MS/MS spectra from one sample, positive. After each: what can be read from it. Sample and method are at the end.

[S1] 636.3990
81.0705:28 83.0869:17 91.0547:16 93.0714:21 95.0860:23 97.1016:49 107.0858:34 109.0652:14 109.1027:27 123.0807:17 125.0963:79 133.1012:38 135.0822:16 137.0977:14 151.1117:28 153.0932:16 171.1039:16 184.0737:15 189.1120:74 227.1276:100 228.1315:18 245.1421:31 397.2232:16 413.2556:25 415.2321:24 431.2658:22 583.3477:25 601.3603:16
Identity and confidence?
The ion is C31H58NO12+. (p = 0.90). RT = 280 s.
Assigned peaks: 81.0705: C6H9+; 91.0547: C7H7+; 95.0860: C7H11+; 97.1016: C7H13+; 107.0858: C8H11+; 109.0652: C7H9O+; 151.1117: C10H15O+; 171.1039: C12H13N+•; 184.0737: C9H12O4+•; 189.1120: C9H17O4+; 227.1276: C12H19O4+; 245.1421: C15H19NO2+•; 413.2556: C22H37O7+; 415.2321: C21H35O8+; 431.2658: C22H39O8+; 583.3477: C31H51O10+ loss of 2 H2O + NH3; 601.3603: C31H53O11+ loss of H2O + NH3

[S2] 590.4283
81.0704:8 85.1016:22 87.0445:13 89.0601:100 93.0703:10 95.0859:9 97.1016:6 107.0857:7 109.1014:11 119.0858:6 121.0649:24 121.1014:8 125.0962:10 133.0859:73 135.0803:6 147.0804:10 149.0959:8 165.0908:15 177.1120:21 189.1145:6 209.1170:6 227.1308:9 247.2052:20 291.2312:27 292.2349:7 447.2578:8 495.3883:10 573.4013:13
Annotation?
Level 3: related to the [M+NH4]+ ion of Nonoxynol-9, CCCCCCCCCc1ccc(OCCOCCOCCOCCOCCOCCOCCOCCOCCO)cc1, with -C2H4O (-44.0262 Da). So [M+NH4]+ of C31H56O9. The formula is firmer than the structure. RT = 326 s.
Assigned peaks: 85.1016: C6H13+; 87.0445: C4H7O2+; 93.0703: C7H9+; 119.0858: C9H11+; 121.0649: C8H9O+; 147.0804: C10H11O+; 165.0908: C10H13O2+; 209.1170: C12H17O3+; 247.2052: C17H27O+; 291.2312: C19H31O2+; 447.2578: C22H39O9+; 573.4013: C31H57O9+ loss of NH3

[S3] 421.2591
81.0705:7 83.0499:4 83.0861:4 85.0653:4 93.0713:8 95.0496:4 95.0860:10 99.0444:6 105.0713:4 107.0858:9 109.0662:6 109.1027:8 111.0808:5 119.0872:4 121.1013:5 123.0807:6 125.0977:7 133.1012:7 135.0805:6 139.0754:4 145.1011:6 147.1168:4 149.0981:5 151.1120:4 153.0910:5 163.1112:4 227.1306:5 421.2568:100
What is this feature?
The ion is C24H37O6+. (p = 0.96). RT = 270 s.
Assigned peaks: 81.0705: C6H9+; 83.0499: C5H7O+; 83.0861: C6H11+; 85.0653: C5H9O+; 95.0496: C6H7O+; 95.0860: C7H11+; 99.0444: C5H7O2+; 107.0858: C8H11+; 111.0808: C7H11O+; 139.0754: C8H11O2+; 145.1011: C11H13+; 147.1168: C11H15+; 151.1120: C10H15O+; 153.0910: C9H13O2+; 163.1112: C11H15O+; 421.2568: C24H37O6+ (precursor)

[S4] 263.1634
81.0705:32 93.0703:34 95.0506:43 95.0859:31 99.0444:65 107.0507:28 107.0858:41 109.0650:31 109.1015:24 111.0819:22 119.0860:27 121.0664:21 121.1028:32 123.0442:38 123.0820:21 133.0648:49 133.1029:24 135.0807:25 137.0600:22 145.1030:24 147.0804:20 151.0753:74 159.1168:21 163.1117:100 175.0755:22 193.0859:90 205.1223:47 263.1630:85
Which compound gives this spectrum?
C16H23O3+; most likely C16H22O3 as [M+H]+. No structure assigned. (p = 0.93). RT = 257 s.
Assigned peaks: 81.0705: C6H9+; 93.0703: C7H9+; 95.0859: C7H11+; 99.0444: C5H7O2+; 107.0858: C8H11+; 109.0650: C7H9O+; 109.1015: C8H13+; 119.0860: C9H11+; 123.0442: C7H7O2+; 133.0648: C9H9O+; 137.0600: C8H9O2+; 147.0804: C10H11O+; 151.0753: C9H11O2+; 159.1168: C12H15+; 163.1117: C11H15O+; 175.0755: C11H11O2+ loss of C5H12O; 193.0859: C11H13O3+ loss of C5H10; 205.1223: C13H17O2+ loss of C3H6O; 263.1630: C16H23O3+ (precursor)

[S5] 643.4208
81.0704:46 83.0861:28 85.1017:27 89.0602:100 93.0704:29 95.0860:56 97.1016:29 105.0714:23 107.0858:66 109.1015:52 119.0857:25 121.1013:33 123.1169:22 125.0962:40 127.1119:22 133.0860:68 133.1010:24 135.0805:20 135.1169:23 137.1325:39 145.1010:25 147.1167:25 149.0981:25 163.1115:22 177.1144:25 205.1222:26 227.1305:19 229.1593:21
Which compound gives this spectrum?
Formula only (level 4): C38H58O8, [M+H]+. RT = 322 s.
Assigned peaks: 81.0704: C6H9+; 83.0861: C6H11+; 85.1017: C6H13+; 93.0704: C7H9+; 95.0860: C7H11+; 97.1016: C7H13+; 107.0858: C8H11+; 109.1015: C8H13+; 119.0857: C9H11+; 123.1169: C9H15+; 127.1119: C8H15O+; 135.1169: C10H15+; 137.1325: C10H17+; 145.1010: C11H13+; 147.1167: C11H15+; 163.1115: C11H15O+; 205.1222: C13H17O2+; 229.1593: C16H21O+

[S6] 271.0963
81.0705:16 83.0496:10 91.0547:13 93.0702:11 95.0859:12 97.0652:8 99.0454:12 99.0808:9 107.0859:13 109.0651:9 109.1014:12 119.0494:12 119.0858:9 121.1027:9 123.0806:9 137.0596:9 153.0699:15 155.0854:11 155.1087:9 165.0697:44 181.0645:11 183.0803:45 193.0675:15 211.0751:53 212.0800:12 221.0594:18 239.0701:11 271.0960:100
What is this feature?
C16H15O4+; most likely C16H14O4 as [M+H]+. No structure assigned. Class: Stilbenes. (p = 0.91). RT = 209 s.
Possible structures for C16H14O4 [M+H]+ (probability): COc1cc(C=Cc2ccc(O)c(C=O)c2)ccc1O (0.12); COc1cc(C=Cc2ccc(O)cc2)cc(C=O)c1O (in silico) (0.05); not listed (0.83)
Assigned peaks: 81.0705: C6H9+; 83.0496: C5H7O+; 91.0547: C7H7+; 93.0702: C7H9+; 97.0652: C6H9O+; 107.0859: C8H11+; 109.0651: C7H9O+; 119.0494: C8H7O+; 119.0858: C9H11+; 137.0596: C8H9O2+; 153.0699: C12H9+; 155.0854: C12H11+; 165.0697: C13H9+; 181.0645: C13H9O+ loss of C3H6O3; 183.0803: C13H11O+ loss of C3H4O3; 211.0751: C14H11O2+ loss of C2H4O2; 221.0594: C15H9O2+ loss of CH6O2; 239.0701: C15H11O3+ loss of CH4O; 271.0960: C16H15O4+ (precursor)

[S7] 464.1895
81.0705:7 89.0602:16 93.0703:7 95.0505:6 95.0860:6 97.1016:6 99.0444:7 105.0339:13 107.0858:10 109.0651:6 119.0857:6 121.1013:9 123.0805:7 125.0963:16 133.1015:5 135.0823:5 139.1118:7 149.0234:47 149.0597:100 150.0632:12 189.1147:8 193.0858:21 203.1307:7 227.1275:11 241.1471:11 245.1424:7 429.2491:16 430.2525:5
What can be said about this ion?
C23H30NO9+; most likely C23H26O9 as [M+NH4]+. No structure assigned. (p = 0.93). RT = 259 s.
Assigned peaks: 81.0705: C6H9+; 89.0602: C4H9O2+; 93.0703: C7H9+; 95.0860: C7H11+; 97.1016: C7H13+; 99.0444: C5H7O2+; 105.0339: C7H5O+; 107.0858: C8H11+; 109.0651: C7H9O+; 119.0857: C9H11+; 139.1118: C9H15O+; 149.0234: C8H5O3+; 149.0597: C9H9O2+; 193.0858: C11H13O3+; 227.1275: C12H19O4+; 241.1471: C16H19NO+•

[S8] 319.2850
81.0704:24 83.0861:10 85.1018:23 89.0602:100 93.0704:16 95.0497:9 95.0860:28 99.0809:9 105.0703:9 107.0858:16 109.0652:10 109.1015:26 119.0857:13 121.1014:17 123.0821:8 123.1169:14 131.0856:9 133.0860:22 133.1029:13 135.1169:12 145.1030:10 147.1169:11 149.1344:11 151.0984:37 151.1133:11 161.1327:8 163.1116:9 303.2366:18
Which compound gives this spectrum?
C18H39O4+; most likely C18H38O4 as [M+H]+. No structure assigned. (p = 0.93). RT = 324 s.
Possible structures for C18H38O4 [M+H]+ (probability): Triethylene Glycol Monododecyl Ether, CCCCCCCCCCCCOCCOCCOCCO (0.20); not listed (0.80)
Assigned peaks: 81.0704: C6H9+; 83.0861: C6H11+; 85.1018: C6H13+; 93.0704: C7H9+; 95.0497: C6H7O+; 95.0860: C7H11+; 99.0809: C6H11O+; 105.0703: C8H9+; 107.0858: C8H11+; 109.0652: C7H9O+; 109.1015: C8H13+; 119.0857: C9H11+; 123.1169: C9H15+; 135.1169: C10H15+; 147.1169: C11H15+; 161.1327: C12H17+

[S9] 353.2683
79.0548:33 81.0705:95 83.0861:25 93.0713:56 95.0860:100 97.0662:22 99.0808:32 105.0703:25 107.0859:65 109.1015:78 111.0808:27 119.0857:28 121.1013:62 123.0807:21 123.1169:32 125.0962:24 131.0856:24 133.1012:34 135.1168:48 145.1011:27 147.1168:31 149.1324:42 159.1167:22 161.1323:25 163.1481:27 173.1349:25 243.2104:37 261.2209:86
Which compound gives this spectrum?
C21H37O4+; most likely C21H36O4 as [M+H]+. No structure assigned. (p = 1.00). RT = 306 s.
Assigned peaks: 79.0548: C6H7+; 81.0705: C6H9+; 83.0861: C6H11+; 95.0860: C7H11+; 99.0808: C6H11O+; 105.0703: C8H9+; 107.0859: C8H11+; 109.1015: C8H13+; 111.0808: C7H11O+; 119.0857: C9H11+; 123.1169: C9H15+; 131.0856: C10H11+; 135.1168: C10H15+; 145.1011: C11H13+; 147.1168: C11H15+; 149.1324: C11H17+; 159.1167: C12H15+; 161.1323: C12H17+; 163.1481: C12H19+; 243.2104: C18H27+; 261.2209: C18H29O+ loss of C3H8O3

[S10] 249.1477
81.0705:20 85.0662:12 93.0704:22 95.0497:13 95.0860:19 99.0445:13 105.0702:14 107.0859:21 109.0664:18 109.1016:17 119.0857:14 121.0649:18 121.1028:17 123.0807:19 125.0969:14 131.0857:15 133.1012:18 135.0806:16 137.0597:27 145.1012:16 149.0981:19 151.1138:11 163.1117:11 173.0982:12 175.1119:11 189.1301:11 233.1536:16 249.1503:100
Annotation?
Tentative: Eremofortin B (C15H20O3, [M+H]+), C1C(C(=C)C)C(=O)C=C2C3OC3C(O)C(C)C12C, or a close isomer. The spectrum does not separate it from CC(C)=C1CC2(C)C(=CC1=O)C1OC1C(O)C2C. RT = 251 s.
Assigned peaks: 81.0705: C6H9+; 93.0704: C7H9+; 95.0497: C6H7O+; 95.0860: C7H11+; 105.0702: C8H9+; 107.0859: C8H11+; 119.0857: C9H11+; 121.0649: C8H9O+; 131.0857: C10H11+; 137.0597: C8H9O2+; 145.1012: C11H13+; 163.1117: C11H15O+ loss of C4H6O2; 175.1119: C12H15O+ loss of C3H6O2; 249.1503: C15H21O3+ (precursor)

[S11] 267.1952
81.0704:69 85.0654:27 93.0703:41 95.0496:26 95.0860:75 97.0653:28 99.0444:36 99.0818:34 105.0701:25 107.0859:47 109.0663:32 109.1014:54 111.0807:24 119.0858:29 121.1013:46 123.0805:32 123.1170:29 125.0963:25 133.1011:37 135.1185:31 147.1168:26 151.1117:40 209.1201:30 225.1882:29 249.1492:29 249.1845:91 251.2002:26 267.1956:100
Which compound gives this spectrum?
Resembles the [M+H]+ spectrum of a known compound (CC1=C(CCC(C)CC(=O)O)C2(C)CCCC(C)(C)C2C(=O)C1, m/z 321.2424); the precursor differs by -C4H6. That gives C16H26O3 ([M+H]+). The link is tentative. RT = 284 s.
Assigned peaks: 81.0704: C6H9+; 85.0654: C5H9O+; 93.0703: C7H9+; 95.0496: C6H7O+; 95.0860: C7H11+; 97.0653: C6H9O+; 105.0701: C8H9+; 107.0859: C8H11+; 109.1014: C8H13+; 111.0807: C7H11O+; 119.0858: C9H11+; 123.1170: C9H15+; 147.1168: C11H15+; 151.1117: C10H15O+; 249.1845: C16H25O2+ loss of H2O; 267.1956: C16H27O3+ (precursor)

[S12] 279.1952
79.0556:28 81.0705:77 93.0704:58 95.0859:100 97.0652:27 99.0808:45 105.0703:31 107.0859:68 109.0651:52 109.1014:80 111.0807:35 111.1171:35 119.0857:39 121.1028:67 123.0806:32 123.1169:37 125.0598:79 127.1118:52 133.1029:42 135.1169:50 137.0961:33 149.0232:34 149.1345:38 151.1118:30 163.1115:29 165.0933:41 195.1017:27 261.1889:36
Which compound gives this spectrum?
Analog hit: b-Caryophyllene oxide | C=C1CCC2OC2(C)CCC2C1CC2(C)C | [M+H]+ | delta +58.0055 | +C2H2O2. So [M+H]+ of C17H26O3. The link is tentative. RT = 277 s.
Assigned peaks: 81.0705: C6H9+; 93.0704: C7H9+; 95.0859: C7H11+; 97.0652: C6H9O+; 105.0703: C8H9+; 107.0859: C8H11+; 109.0651: C7H9O+; 109.1014: C8H13+; 111.0807: C7H11O+; 111.1171: C8H15+; 119.0857: C9H11+; 123.1169: C9H15+; 125.0598: C7H9O2+; 135.1169: C10H15+; 137.0961: C9H13O+; 151.1118: C10H15O+; 195.1017: C11H15O3+ loss of C6H12

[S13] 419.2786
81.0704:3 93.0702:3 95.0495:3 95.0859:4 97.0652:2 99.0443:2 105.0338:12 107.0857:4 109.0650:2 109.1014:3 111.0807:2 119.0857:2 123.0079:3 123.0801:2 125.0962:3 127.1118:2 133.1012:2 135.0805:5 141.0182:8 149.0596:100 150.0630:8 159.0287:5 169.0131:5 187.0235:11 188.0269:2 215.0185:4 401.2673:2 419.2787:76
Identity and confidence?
Level 4: C25H39O5+. RT = 301 s.
Assigned peaks: 105.0338: C7H5O+; 141.0182: C6H5O4+; 149.0596: C9H9O2+; 159.0287: C6H7O5+; 169.0131: C7H5O5+; 419.2787: C25H39O5+ (precursor)

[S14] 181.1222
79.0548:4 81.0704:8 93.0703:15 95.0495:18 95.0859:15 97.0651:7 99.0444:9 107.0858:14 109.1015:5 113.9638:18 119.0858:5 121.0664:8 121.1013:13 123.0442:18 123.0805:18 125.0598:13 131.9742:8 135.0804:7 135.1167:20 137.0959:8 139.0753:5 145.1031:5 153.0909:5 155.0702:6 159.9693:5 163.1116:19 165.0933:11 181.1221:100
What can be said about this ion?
The ion is C11H17O2+. (p = 1.00). RT = 236 s.
Assigned peaks: 79.0548: C6H7+; 81.0704: C6H9+; 93.0703: C7H9+ loss of C4H8O2; 95.0495: C6H7O+ loss of C5H10O; 95.0859: C7H11+ loss of C4H6O2; 97.0651: C6H9O+ loss of C5H8O; 99.0444: C5H7O2+ loss of C6H10; 107.0858: C8H11+ loss of C3H6O2; 109.1015: C8H13+ loss of C3H4O2; 119.0858: C9H11+ loss of C2H6O2; 123.0442: C7H7O2+ loss of C4H10; 125.0598: C7H9O2+ loss of C4H8; 135.1167: C10H15+ loss of CH2O2; 137.0959: C9H13O+ loss of C2H4O; 139.0753: C8H11O2+ loss of C3H6; 153.0909: C9H13O2+ loss of C2H4; 163.1116: C11H15O+ loss of H2O; 181.1221: C11H17O2+ (precursor)

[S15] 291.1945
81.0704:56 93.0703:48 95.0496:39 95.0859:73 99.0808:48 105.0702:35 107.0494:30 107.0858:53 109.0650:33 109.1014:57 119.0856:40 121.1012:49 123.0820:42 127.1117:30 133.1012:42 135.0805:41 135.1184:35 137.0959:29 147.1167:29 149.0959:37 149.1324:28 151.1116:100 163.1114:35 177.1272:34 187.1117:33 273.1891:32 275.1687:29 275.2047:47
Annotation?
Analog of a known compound (CC1=C(CCC(C)CC(=O)O)C2(C)CCCC(C)(C)C2C(=O)C1); mass difference -30.0470, -C2H6. Formula C18H26O3, [M+H]+. Treat the relationship as a lead only. RT = 302 s.
Assigned peaks: 81.0704: C6H9+; 93.0703: C7H9+; 95.0859: C7H11+; 105.0702: C8H9+; 107.0494: C7H7O+; 107.0858: C8H11+; 109.0650: C7H9O+; 109.1014: C8H13+; 119.0856: C9H11+; 137.0959: C9H13O+; 147.1167: C11H15+; 149.1324: C11H17+; 151.1116: C10H15O+; 163.1114: C11H15O+; 177.1272: C12H17O+

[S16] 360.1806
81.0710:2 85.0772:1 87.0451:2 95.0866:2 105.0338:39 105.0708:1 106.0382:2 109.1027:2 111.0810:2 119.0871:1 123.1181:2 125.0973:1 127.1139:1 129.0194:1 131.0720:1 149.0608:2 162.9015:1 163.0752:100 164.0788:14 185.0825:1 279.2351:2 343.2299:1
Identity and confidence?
The ion is C20H26NO5+. This ion alone may not settle the call. (p = 0.94). RT = 364 s.
Assigned peaks: 105.0338: C7H5O+; 163.0752: C10H11O2+

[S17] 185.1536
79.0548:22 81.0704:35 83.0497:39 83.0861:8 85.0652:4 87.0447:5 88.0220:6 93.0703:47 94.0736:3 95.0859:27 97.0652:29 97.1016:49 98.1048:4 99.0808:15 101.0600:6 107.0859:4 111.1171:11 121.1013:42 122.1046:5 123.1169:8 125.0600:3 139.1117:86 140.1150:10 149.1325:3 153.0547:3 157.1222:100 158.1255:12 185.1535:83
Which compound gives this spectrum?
The ion is C11H21O2+. (p = 0.99). RT = 308 s.
Assigned peaks: 79.0548: C6H7+; 81.0704: C6H9+; 83.0497: C5H7O+; 83.0861: C6H11+; 85.0652: C5H9O+; 87.0447: C4H7O2+ loss of C7H14; 93.0703: C7H9+ loss of C4H12O2; 95.0859: C7H11+ loss of C4H10O2; 97.0652: C6H9O+ loss of C5H12O; 97.1016: C7H13+ loss of C4H8O2; 99.0808: C6H11O+ loss of C5H10O; 101.0600: C5H9O2+ loss of C6H12; 107.0859: C8H11+ loss of C3H10O2; 111.1171: C8H15+ loss of C3H6O2; 123.1169: C9H15+ loss of C2H6O2; 139.1117: C9H15O+ loss of C2H6O; 157.1222: C9H17O2+ loss of C2H4; 185.1535: C11H21O2+ (precursor)

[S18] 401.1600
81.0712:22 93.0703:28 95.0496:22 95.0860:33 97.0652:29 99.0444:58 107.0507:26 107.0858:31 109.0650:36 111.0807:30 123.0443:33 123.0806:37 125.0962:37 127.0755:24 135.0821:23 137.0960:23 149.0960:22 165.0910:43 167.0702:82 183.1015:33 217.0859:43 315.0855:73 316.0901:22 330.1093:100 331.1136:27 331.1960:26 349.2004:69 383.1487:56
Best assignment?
Ion formula probably C22H25O7+. (p = 0.57). RT = 202 s.
Assigned peaks: 93.0703: C7H9+; 95.0496: C6H7O+; 95.0860: C7H11+; 97.0652: C6H9O+; 99.0444: C5H7O2+; 107.0858: C8H11+; 109.0650: C7H9O+; 111.0807: C7H11O+; 123.0443: C7H7O2+; 127.0755: C7H11O2+; 137.0960: C9H13O+; 165.0910: C10H13O2+; 167.0702: C9H11O3+; 183.1015: C10H15O3+; 217.0859: C13H13O3+; 315.0855: C17H15O6+ loss of C5H10O; 330.1093: C18H18O6+•; 383.1487: C22H23O6+ loss of H2O

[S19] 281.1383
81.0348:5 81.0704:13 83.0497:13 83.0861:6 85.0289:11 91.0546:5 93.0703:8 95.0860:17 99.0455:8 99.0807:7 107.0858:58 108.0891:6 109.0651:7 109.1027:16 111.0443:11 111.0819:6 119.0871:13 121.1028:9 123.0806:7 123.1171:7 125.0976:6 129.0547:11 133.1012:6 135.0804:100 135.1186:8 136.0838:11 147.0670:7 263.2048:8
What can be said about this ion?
The ion is C15H21O5+. (p = 0.99). RT = 294 s.
Assigned peaks: 81.0704: C6H9+; 83.0497: C5H7O+; 83.0861: C6H11+; 85.0289: C4H5O2+; 91.0546: C7H7+; 93.0703: C7H9+; 95.0860: C7H11+; 99.0807: C6H11O+; 107.0858: C8H11+; 109.0651: C7H9O+; 111.0443: C6H7O2+; 123.1171: C9H15+; 129.0547: C6H9O3+

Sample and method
Listed for the study as a whole: Homo sapiens, environmental samples
MS platform: Orbitrap (Q-Exactive)
Preparation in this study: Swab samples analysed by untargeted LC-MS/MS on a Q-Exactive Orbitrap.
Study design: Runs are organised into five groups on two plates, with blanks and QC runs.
Material: swab
Repository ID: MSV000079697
